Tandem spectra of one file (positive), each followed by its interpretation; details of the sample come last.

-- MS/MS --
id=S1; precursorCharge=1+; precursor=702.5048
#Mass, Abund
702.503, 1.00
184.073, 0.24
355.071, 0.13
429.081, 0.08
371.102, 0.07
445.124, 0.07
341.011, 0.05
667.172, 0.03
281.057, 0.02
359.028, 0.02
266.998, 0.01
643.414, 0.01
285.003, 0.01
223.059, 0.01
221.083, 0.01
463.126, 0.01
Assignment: [M+H]+ of PC 30:2, C38H72NO8P (rule-based lipid annotation). Observed at 310 s.
Fragment ions: 184.073 = C5H15NO4P+; 281.057 = C13H14O5P+; 702.503 = precursor

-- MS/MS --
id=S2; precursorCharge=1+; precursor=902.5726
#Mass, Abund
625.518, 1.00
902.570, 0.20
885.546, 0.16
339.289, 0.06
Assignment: C47H85NO13P+; most likely C47H81O13P as [M+NH4]+. No structure assigned. Class: Glycerophospholipids. Observed at 329 s.
Fragment ions: 339.289 = C21H39O3+; 885.546 = C47H82O13P+ (NH3 lost); 902.570 = precursor

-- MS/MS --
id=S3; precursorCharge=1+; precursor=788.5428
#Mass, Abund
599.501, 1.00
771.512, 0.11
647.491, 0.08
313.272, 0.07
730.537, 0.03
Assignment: PG 36:4, C42H75O10P, [M+NH4]+; phosphatidylglycerol (or its isomer BMP) by its class-specific fragments. Observed at 333 s.
Fragment ions: 599.501 = C39H67O4+ (C3H12NO6P lost); 647.491 = C39H67O7+ (C3H12NO3P lost)

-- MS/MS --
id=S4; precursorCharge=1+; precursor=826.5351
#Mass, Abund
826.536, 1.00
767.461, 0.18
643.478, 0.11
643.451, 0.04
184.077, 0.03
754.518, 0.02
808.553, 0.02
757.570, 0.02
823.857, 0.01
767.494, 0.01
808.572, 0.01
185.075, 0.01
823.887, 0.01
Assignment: C46H78NNaO8P+; most likely C46H78NO8P as [M+Na]+. No structure assigned. Observed at 334 s.
Fragment ions: 184.077 = C12H10NO+; 767.461 = C43H69NaO8P+ (C3H9N lost); 826.536 = precursor

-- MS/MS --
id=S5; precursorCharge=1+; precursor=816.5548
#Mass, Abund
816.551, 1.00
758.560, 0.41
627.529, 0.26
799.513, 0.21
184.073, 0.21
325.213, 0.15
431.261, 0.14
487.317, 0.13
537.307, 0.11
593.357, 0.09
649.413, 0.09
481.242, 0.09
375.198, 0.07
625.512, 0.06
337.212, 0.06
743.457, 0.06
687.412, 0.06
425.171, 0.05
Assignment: Level 4: C47H79NO8P+. Observed at 343 s.
Fragment ions: 184.073 = C5H15NO4P+; 325.213 = C15H34O5P+; 337.212 = C16H34O5P+; 375.198 = C28H25N+•; 425.171 = C21H30O7P+; 431.261 = C32H33N+•; 487.317 = C26H48O6P+; 593.357 = C33H54O7P+; 649.413 = C36H60NO7P+•; 816.551 = precursor

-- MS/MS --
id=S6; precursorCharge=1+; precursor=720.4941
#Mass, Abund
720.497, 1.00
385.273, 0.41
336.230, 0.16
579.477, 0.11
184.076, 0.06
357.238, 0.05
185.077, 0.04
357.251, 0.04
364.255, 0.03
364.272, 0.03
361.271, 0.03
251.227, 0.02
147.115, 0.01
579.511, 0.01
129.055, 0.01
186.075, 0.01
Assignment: Composition C41H71NO7P+; not identified further. Observed at 358 s.
Fragment ions: 184.076 = C12H10NO+; 336.230 = C16H35NO4P+; 579.477 = C39H63O3+ (C2H8NO4P lost); 720.497 = precursor

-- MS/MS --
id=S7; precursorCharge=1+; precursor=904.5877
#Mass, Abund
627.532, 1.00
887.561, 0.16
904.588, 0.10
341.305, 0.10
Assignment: PI 38:4, C47H83O13P, [M+NH4]+; phosphatidylinositol by its class-specific fragments. Observed at 359 s.
Fragment ions: 341.305 = C21H41O3+; 627.532 = C41H71O4+; 887.561 = C47H84O13P+ (NH3 lost); 904.588 = precursor

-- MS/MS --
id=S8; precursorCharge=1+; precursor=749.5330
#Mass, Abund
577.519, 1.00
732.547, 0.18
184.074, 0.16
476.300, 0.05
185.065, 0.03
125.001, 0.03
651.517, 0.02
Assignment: C40H78O10P+; most likely C40H77O10P as [M+H]+. No structure assigned. Observed at 361 s.
Fragment ions: 184.074 = C9H12O4+•; 577.519 = C37H69O4+ (C3H9O6P lost)

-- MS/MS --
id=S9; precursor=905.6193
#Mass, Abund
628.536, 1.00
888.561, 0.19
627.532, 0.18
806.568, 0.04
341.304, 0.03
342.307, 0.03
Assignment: Not annotated. Observed at 364 s.

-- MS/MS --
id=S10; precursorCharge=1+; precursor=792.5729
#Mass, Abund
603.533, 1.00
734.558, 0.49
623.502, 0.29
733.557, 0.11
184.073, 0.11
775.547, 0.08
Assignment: PG 36:2, C42H79O10P, [M+NH4]+; phosphatidylglycerol (or its isomer BMP) by its class-specific fragments. Observed at 369 s.
Fragment ions: 603.533 = C39H71O4+ (C3H12NO6P lost); 775.547 = C42H80O10P+ (NH3 lost)

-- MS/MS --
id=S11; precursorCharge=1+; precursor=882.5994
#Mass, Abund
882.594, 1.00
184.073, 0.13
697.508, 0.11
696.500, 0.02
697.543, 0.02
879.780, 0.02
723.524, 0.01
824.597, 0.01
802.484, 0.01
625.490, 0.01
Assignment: phosphatidylcholine; PC 44:10; C52H84NO8P; [M+H]+. Only the total of carbons and double bonds is known. Observed at 375 s.
Fragment ions: 184.073 = C5H15NO4P+; 696.500 = C39H71NO7P+ (C13H14O lost); 824.597 = C50H83NO6P+ (C2H2O2 lost); 882.594 = precursor

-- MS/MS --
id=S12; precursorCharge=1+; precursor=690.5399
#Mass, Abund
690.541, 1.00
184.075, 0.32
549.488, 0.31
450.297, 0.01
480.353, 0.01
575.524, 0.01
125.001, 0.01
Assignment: Lipid: PC O-30:1 (C38H76NO7P, [M+H]+). Observed at 376 s.
Fragment ions: 549.488 = C35H65O4+ (C3H12NO3P lost); 690.541 = precursor

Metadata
Species: Mus musculus
Material: Retina
Method: positive ion mode
Genotype: db/m control
Health: control
Title: Metabolomics Workbench ST000667 - GNPS - Diabetic Microvascular Plasma/Tissue Comparison
